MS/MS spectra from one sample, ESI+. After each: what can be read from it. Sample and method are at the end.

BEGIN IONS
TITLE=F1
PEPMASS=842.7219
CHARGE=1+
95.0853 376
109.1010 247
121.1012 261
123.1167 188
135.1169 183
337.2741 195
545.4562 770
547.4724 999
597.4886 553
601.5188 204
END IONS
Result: Level 3: TG 50:5 | C53H92O6 | [M+NH4]+. Sum composition; the individual chains are not resolved. Elutes at 26.4 min.
Peaks: 601.5188 C39H69O4+; 597.4886 C39H65O4+; 547.4724 C35H63O4+; 545.4562 C35H61O4+; 337.2741 C21H37O3+; 135.1169 C10H15+; 123.1167 C9H15+; 121.1012 C9H13+; 109.1010 C8H13+; 95.0853 C7H11+

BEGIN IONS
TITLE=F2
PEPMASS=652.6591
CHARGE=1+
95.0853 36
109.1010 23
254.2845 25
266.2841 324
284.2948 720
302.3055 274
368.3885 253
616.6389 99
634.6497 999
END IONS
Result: Cer 42:0;O2, C42H85NO3, [M+H]+ (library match). Elutes at 25.7 min.
Peaks: 634.6497 C42H84NO2+ loss of H2O; 616.6389 C42H82NO+ loss of 2 H2O; 368.3885 C24H50NO+; 302.3055 C18H40NO2+; 284.2948 C18H38NO+; 266.2841 C18H36N+; 254.2845 C17H36N+; 109.1010 C8H13+; 95.0853 C7H11+

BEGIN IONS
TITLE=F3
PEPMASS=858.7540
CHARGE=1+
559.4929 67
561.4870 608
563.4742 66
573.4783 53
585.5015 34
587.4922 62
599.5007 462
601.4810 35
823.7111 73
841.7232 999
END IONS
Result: Level 3: TG 51:4 | C54H96O6 | [M+NH4]+. Sum composition; the individual chains are not resolved. Elutes at 27.0 min.
Peaks: 599.5007 C39H67O4+; 561.4870 C36H65O4+; 559.4929 C33H67O6+

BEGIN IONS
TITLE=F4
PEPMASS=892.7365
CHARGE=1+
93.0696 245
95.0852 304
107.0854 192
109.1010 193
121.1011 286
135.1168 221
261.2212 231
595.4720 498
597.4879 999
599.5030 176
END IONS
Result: Level 3: TG 54:8 | C57H94O6 | [M+NH4]+. Elutes at 26.1 min.
Peaks: 599.5030 C39H67O4+; 597.4879 C39H65O4+; 595.4720 C39H63O4+; 261.2212 C18H29O+; 135.1168 C10H15+; 121.1011 C9H13+; 109.1010 C8H13+; 107.0854 C8H11+; 95.0852 C7H11+; 93.0696 C7H9+

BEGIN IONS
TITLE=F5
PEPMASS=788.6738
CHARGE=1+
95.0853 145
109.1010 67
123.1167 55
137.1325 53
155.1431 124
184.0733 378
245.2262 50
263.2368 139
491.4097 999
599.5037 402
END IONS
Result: [M+NH4]+ of TG 46:4, C49H86O6 (rule-based lipid annotation). Elutes at 25.5 min.
Peaks: 599.5037 C39H67O4+; 491.4097 C31H55O4+; 263.2368 C18H31O+; 245.2262 C18H29+; 155.1431 C10H19O+; 137.1325 C10H17+; 123.1167 C9H15+; 109.1010 C8H13+; 95.0853 C7H11+

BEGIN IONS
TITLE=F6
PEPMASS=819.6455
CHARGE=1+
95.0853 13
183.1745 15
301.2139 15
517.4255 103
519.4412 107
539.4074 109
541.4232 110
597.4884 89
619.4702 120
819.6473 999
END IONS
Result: Likely formula C51H88O6 ([M+Na]+, ion C51H88NaO6+). Elutes at 25.7 min.
Peaks: 819.6473 precursor; 619.4702 C39H64NaO4+; 597.4884 C39H65O4+; 519.4412 C33H59O4+; 517.4255 C33H57O4+; 301.2139 C18H30NaO2+; 183.1745 C12H23O+; 95.0853 C7H11+

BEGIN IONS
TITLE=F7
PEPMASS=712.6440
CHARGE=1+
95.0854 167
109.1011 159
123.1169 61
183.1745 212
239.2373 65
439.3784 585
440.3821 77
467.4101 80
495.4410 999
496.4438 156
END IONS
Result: Level 3: TG 40:0 | C43H82O6 | [M+NH4]+. Elutes at 25.9 min.
Peaks: 495.4410 C31H59O4+; 467.4101 C29H55O4+; 439.3784 C27H51O4+; 239.2373 C16H31O+; 183.1745 C12H23O+; 123.1169 C9H15+; 109.1011 C8H13+; 95.0854 C7H11+

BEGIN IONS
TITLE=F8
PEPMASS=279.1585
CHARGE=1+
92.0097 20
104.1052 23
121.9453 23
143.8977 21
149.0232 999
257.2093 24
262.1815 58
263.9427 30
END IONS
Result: Likely formula C16H22O4 ([M+H]+, ion C16H23O4+). Elutes at 25.6 min.
Candidates for C16H22O4 [M+H]+, with the chance of each: Diisobutyl phthalate, CC(C)COC(=O)c1ccccc1C(=O)OCC(C)C (21%); Dibutyl phthalate, CCCCOC(=O)c1ccccc1C(=O)OCCCC (6%); Octyl hydrogen phthalate, CCCCCCCCOC(=O)c1ccccc1C(=O)O (5%); something else (68%)
Peaks: 149.0232 C8H5O3+

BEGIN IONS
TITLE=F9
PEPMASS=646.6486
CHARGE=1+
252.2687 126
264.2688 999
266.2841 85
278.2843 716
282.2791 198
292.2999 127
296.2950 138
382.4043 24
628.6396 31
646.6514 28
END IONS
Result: Fragments are those of a ceramide. Mass fits Cer 43:1;O2, C43H85NO3, as [M+H-H2O]+. Elutes at 25.6 min.
Peaks: 646.6514 precursor; 296.2950 C19H38NO+; 292.2999 C20H38N+; 282.2791 C18H36NO+; 278.2843 C19H36N+; 266.2841 C18H36N+; 264.2688 C18H34N+; 252.2687 C17H34N+

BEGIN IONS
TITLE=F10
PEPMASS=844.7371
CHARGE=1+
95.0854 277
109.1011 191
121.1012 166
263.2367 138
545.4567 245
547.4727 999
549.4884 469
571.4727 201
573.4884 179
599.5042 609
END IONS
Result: Level 3: TG 50:4 | C53H94O6 | [M+NH4]+. Elutes at 26.9 min.
Peaks: 599.5042 C39H67O4+; 573.4884 C37H65O4+; 571.4727 C37H63O4+; 549.4884 C35H65O4+; 547.4727 C35H63O4+; 545.4567 C35H61O4+; 263.2367 C18H31O+; 121.1012 C9H13+; 109.1011 C8H13+; 95.0854 C7H11+

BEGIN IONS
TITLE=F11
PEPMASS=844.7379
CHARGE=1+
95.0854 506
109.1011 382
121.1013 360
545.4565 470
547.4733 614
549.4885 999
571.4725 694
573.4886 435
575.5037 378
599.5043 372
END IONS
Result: triacylglycerol; TG 50:4; C53H94O6; [M+NH4]+. Sum composition; the individual chains are not resolved. Elutes at 27.0 min.
Peaks: 599.5043 C39H67O4+; 575.5037 C37H67O4+; 573.4886 C37H65O4+; 571.4725 C37H63O4+; 549.4885 C35H65O4+; 547.4733 C35H63O4+; 545.4565 C35H61O4+; 121.1013 C9H13+; 109.1011 C8H13+; 95.0854 C7H11+

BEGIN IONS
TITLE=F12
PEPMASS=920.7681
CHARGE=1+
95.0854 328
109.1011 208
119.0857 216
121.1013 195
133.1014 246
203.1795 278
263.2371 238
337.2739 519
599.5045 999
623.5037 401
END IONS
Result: Level 3: TG 56:8 | C59H98O6 | [M+NH4]+. Elutes at 26.7 min.
Peaks: 623.5037 C41H67O4+; 599.5045 C39H67O4+; 337.2739 C21H37O3+; 263.2371 C18H31O+; 203.1795 C15H23+; 133.1014 C10H13+; 121.1013 C9H13+; 119.0857 C9H11+; 109.1011 C8H13+; 95.0854 C7H11+

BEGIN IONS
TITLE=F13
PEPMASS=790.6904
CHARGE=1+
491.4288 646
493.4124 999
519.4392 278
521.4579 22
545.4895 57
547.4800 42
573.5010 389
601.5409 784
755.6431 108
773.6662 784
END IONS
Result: Ion formula C49H92NO6+; adduct and structure open. Elutes at 26.1 min.
Peaks: 773.6662 C49H89O6+ loss of NH3; 601.5409 C36H73O6+; 519.4392 C33H59O4+; 493.4124 C30H55NO4+•; 491.4288 C28H59O6+

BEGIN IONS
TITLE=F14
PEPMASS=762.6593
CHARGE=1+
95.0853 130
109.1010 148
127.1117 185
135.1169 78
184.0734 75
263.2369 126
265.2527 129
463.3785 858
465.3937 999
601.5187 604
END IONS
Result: Level 3: TG 44:3 | C47H84O6 | [M+NH4]+. Only the total of carbons and double bonds is known. Elutes at 25.5 min.
Peaks: 601.5187 C39H69O4+; 465.3937 C29H53O4+; 463.3785 C29H51O4+; 265.2527 C18H33O+; 263.2369 C18H31O+; 135.1169 C10H15+; 127.1117 C8H15O+; 109.1010 C8H13+; 95.0853 C7H11+

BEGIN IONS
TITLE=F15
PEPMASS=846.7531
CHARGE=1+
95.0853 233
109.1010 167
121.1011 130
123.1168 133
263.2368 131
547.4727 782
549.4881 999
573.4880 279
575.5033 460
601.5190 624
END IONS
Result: Level 3: TG 50:3 | C53H96O6 | [M+NH4]+. Elutes at 27.2 min.
Peaks: 601.5190 C39H69O4+; 575.5033 C37H67O4+; 573.4880 C37H65O4+; 549.4881 C35H65O4+; 547.4727 C35H63O4+; 263.2368 C18H31O+; 123.1168 C9H15+; 121.1011 C9H13+; 109.1010 C8H13+; 95.0853 C7H11+

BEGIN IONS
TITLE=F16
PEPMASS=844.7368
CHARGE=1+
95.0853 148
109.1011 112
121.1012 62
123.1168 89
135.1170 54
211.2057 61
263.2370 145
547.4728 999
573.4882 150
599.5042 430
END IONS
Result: [M+NH4]+ of TG 50:4, C53H94O6 (rule-based lipid annotation). Only the total of carbons and double bonds is known. Elutes at 26.7 min.
Peaks: 599.5042 C39H67O4+; 573.4882 C37H65O4+; 547.4728 C35H63O4+; 263.2370 C18H31O+; 211.2057 C14H27O+; 135.1170 C10H15+; 123.1168 C9H15+; 121.1012 C9H13+; 109.1011 C8H13+; 95.0853 C7H11+

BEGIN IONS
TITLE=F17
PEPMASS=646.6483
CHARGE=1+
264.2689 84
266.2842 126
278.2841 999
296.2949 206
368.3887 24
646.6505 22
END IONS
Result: Ion formula C43H84NO2+; adduct and structure open. Elutes at 25.5 min.
Peaks: 646.6505 precursor; 296.2949 C19H38NO+; 278.2841 C19H36N+; 266.2842 C18H36N+; 264.2689 C18H34N+

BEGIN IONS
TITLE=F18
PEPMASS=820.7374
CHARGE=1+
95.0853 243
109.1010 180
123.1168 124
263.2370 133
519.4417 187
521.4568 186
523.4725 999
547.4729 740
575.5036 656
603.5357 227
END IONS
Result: Level 3: TG 48:2 | C51H94O6 | [M+NH4]+. Elutes at 27.3 min.
Peaks: 603.5357 C39H71O4+; 575.5036 C37H67O4+; 547.4729 C35H63O4+; 523.4725 C33H63O4+; 521.4568 C33H61O4+; 519.4417 C33H59O4+; 263.2370 C18H31O+; 123.1168 C9H15+; 109.1010 C8H13+; 95.0853 C7H11+

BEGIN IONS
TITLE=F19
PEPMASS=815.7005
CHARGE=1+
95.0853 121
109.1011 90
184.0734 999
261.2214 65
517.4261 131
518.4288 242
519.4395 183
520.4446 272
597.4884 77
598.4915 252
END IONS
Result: SM 42:1;O2, C47H95N2O6P, [M+H]+; sphingomyelin by its class-specific fragments. Elutes at 25.7 min.
Peaks: 261.2214 C18H29O+; 184.0734 C5H15NO4P+; 109.1011 C8H13+; 95.0853 C7H11+

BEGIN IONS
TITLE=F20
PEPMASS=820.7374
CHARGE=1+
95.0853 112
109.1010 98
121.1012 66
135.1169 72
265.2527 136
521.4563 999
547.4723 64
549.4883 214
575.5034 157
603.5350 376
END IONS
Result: triacylglycerol; TG 48:2; C51H94O6; [M+NH4]+. Elutes at 27.1 min.
Peaks: 603.5350 C39H71O4+; 575.5034 C37H67O4+; 549.4883 C35H65O4+; 547.4723 C35H63O4+; 521.4563 C33H61O4+; 265.2527 C18H33O+; 135.1169 C10H15+; 121.1012 C9H13+; 109.1010 C8H13+; 95.0853 C7H11+

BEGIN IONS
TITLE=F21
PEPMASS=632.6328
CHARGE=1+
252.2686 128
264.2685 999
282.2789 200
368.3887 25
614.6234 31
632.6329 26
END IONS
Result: Cer 18:1;O2/24:0, C42H83NO3, [M+H-H2O]+; ceramide by its class-specific fragments. Elutes at 25.5 min.
Peaks: 632.6329 precursor; 282.2789 C18H36NO+; 264.2685 C18H34N+; 252.2686 C17H34N+

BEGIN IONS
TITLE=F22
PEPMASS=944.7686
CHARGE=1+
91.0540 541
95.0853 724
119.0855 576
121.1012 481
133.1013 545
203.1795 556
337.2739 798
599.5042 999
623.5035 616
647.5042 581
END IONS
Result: triacylglycerol; TG 58:10; C61H98O6; [M+NH4]+. Elutes at 26.5 min.
Peaks: 647.5042 C43H67O4+; 623.5035 C41H67O4+; 599.5042 C39H67O4+; 337.2739 C21H37O3+; 203.1795 C15H23+; 133.1013 C10H13+; 121.1012 C9H13+; 119.0855 C9H11+; 95.0853 C7H11+; 91.0540 C7H7+

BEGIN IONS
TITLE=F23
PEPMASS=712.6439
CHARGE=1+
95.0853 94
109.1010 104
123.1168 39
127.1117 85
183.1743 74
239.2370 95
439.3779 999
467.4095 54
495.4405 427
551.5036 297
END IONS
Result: Level 3: TG 40:0 | C43H82O6 | [M+NH4]+. Elutes at 26.0 min.
Peaks: 551.5036 C35H67O4+; 495.4405 C31H59O4+; 467.4095 C29H55O4+; 439.3779 C27H51O4+; 239.2370 C16H31O+; 183.1743 C12H23O+; 127.1117 C8H15O+; 109.1010 C8H13+; 95.0853 C7H11+

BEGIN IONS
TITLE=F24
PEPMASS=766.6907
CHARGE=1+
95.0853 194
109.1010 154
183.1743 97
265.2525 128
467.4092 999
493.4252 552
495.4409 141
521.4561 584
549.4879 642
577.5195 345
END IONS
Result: Level 3: TG 44:1 | C47H88O6 | [M+NH4]+. Elutes at 26.6 min.
Peaks: 577.5195 C37H69O4+; 549.4879 C35H65O4+; 521.4561 C33H61O4+; 495.4409 C31H59O4+; 493.4252 C31H57O4+; 467.4092 C29H55O4+; 265.2525 C18H33O+; 183.1743 C12H23O+; 109.1010 C8H13+; 95.0853 C7H11+

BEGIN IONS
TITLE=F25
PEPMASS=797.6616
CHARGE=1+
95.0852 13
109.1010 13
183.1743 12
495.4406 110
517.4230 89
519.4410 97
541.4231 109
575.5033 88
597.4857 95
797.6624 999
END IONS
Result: Likely formula C49H90O6 ([M+Na]+, ion C49H90NaO6+). Class: Glycerolipids. Elutes at 26.7 min.
Peaks: 797.6624 precursor; 597.4857 C37H66NaO4+; 541.4231 C33H58NaO4+; 519.4410 C33H59O4+; 495.4406 C31H59O4+; 183.1743 C12H23O+; 109.1010 C8H13+; 95.0852 C7H11+

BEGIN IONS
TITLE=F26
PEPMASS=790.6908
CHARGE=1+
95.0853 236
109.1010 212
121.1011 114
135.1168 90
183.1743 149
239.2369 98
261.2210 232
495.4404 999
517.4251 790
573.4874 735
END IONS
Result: Level 3: TG 46:3 | C49H88O6 | [M+NH4]+. Sum composition; the individual chains are not resolved. Elutes at 26.2 min.
Peaks: 573.4874 C37H65O4+; 517.4251 C33H57O4+; 495.4404 C31H59O4+; 261.2210 C18H29O+; 239.2369 C16H31O+; 183.1743 C12H23O+; 135.1168 C10H15+; 121.1011 C9H13+; 109.1010 C8H13+; 95.0853 C7H11+

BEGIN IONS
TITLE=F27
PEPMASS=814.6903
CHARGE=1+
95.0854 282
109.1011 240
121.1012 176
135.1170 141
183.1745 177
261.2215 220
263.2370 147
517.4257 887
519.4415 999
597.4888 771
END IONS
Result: Level 3: TG 48:5 | C51H88O6 | [M+NH4]+. Elutes at 25.7 min.
Peaks: 597.4888 C39H65O4+; 519.4415 C33H59O4+; 517.4257 C33H57O4+; 263.2370 C18H31O+; 261.2215 C18H29O+; 183.1745 C12H23O+; 135.1170 C10H15+; 121.1012 C9H13+; 109.1011 C8H13+; 95.0854 C7H11+

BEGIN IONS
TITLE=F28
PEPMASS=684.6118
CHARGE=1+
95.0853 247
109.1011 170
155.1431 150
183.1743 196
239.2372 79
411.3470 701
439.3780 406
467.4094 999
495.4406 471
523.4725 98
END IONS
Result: Level 3: TG 38:0 | C41H78O6 | [M+NH4]+. Elutes at 25.3 min.
Peaks: 523.4725 C33H63O4+; 495.4406 C31H59O4+; 467.4094 C29H55O4+; 439.3780 C27H51O4+; 411.3470 C25H47O4+; 239.2372 C16H31O+; 183.1743 C12H23O+; 155.1431 C10H19O+; 109.1011 C8H13+; 95.0853 C7H11+

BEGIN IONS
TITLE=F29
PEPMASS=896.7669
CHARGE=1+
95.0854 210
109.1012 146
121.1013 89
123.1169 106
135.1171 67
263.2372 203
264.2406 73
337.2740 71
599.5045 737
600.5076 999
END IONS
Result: triacylglycerol; TG 54:6; C57H98O6; [M+NH4]+. Elutes at 26.8 min.
Peaks: 599.5045 C39H67O4+; 337.2740 C21H37O3+; 263.2372 C18H31O+; 135.1171 C10H15+; 123.1169 C9H15+; 121.1013 C9H13+; 109.1012 C8H13+; 95.0854 C7H11+

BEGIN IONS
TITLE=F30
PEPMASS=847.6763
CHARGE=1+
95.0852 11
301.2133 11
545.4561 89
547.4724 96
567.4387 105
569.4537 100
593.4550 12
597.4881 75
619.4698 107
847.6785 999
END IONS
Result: Likely formula C53H92O6 ([M+Na]+, ion C53H92NaO6+). Elutes at 26.3 min.
Peaks: 847.6785 precursor; 619.4698 C39H64NaO4+; 597.4881 C39H65O4+; 569.4537 C35H62NaO4+; 547.4724 C35H63O4+; 301.2133 C18H30NaO2+; 95.0852 C7H11+

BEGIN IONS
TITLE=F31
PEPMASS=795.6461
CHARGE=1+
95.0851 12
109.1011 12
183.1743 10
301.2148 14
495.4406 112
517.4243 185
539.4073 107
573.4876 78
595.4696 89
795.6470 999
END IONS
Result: Likely formula C49H88O6 ([M+Na]+, ion C49H88NaO6+). Class: Glycerolipids. Elutes at 26.3 min.
Peaks: 795.6470 precursor; 595.4696 C37H64NaO4+; 539.4073 C33H56NaO4+; 495.4406 C31H59O4+; 301.2148 C18H30NaO2+; 183.1743 C12H23O+; 109.1011 C8H13+; 95.0851 C7H11+

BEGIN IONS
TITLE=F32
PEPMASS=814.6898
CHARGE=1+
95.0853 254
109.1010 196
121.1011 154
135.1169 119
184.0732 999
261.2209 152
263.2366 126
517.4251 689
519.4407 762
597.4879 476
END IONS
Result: Level 3: TG 48:5 | C51H88O6 | [M+NH4]+. Elutes at 25.8 min.
Peaks: 597.4879 C39H65O4+; 519.4407 C33H59O4+; 517.4251 C33H57O4+; 263.2366 C18H31O+; 261.2209 C18H29O+; 135.1169 C10H15+; 121.1011 C9H13+; 109.1010 C8H13+; 95.0853 C7H11+

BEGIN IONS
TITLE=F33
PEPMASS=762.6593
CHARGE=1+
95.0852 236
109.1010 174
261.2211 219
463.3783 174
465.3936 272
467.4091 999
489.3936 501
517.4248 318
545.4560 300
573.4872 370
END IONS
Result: Level 3: TG 44:3 | C47H84O6 | [M+NH4]+. Elutes at 25.6 min.
Peaks: 573.4872 C37H65O4+; 545.4560 C35H61O4+; 517.4248 C33H57O4+; 489.3936 C31H53O4+; 467.4091 C29H55O4+; 465.3936 C29H53O4+; 463.3783 C29H51O4+; 261.2211 C18H29O+; 109.1010 C8H13+; 95.0852 C7H11+

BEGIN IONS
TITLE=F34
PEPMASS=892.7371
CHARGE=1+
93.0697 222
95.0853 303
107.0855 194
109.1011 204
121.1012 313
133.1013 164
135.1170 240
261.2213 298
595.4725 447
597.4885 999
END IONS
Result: Lipid: TG 54:8 (C57H94O6, [M+NH4]+). Elutes at 26.0 min.
Peaks: 597.4885 C39H65O4+; 595.4725 C39H63O4+; 261.2213 C18H29O+; 135.1170 C10H15+; 133.1013 C10H13+; 121.1012 C9H13+; 109.1011 C8H13+; 107.0855 C8H11+; 95.0853 C7H11+; 93.0697 C7H9+

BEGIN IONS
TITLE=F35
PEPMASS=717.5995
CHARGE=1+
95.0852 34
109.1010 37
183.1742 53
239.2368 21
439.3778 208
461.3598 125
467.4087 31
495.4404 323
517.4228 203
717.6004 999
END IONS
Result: Likely formula C43H82O6 ([M+Na]+, ion C43H82NaO6+). Elutes at 26.0 min.
Peaks: 717.6004 precursor; 517.4228 C31H58NaO4+; 461.3598 C27H50NaO4+; 439.3778 C27H51O4+; 239.2368 C16H31O+; 183.1742 C12H23O+; 109.1010 C8H13+; 95.0852 C7H11+

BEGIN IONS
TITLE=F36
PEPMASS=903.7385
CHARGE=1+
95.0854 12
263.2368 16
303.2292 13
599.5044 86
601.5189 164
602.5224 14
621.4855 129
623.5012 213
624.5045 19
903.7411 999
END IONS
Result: Likely formula C57H100O6 ([M+Na]+, ion C57H100NaO6+). Class: Glycerolipids. Elutes at 27.3 min.
Peaks: 903.7411 precursor; 599.5044 C39H67O4+; 303.2292 C18H32NaO2+; 263.2368 C18H31O+; 95.0854 C7H11+

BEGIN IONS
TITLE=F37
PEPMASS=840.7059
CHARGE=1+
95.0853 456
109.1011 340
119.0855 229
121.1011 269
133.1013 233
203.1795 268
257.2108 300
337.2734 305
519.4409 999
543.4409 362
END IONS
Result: [M+NH4]+ of TG 50:6, C53H90O6 (rule-based lipid annotation). Elutes at 26.0 min.
Peaks: 543.4409 C35H59O4+; 519.4409 C33H59O4+; 337.2734 C21H37O3+; 257.2108 C15H29O3+; 203.1795 C15H23+; 133.1013 C10H13+; 121.1011 C9H13+; 119.0855 C9H11+; 109.1011 C8H13+; 95.0853 C7H11+

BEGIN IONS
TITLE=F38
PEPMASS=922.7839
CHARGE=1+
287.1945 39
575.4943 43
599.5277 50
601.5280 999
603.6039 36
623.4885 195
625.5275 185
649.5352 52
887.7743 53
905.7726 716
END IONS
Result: Ion formula C59H104NO6+; adduct and structure open. Elutes at 27.1 min.
Peaks: 623.4885 C40H65NO4+•

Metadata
Species: Homo sapiens
MS platform: LTQ Velos ETD
This injection: clinical group: undiagnosed disease network participant (proband or relative); method: LC-MS/MS lipidomics positive mode; material: blood plasma
Dataset: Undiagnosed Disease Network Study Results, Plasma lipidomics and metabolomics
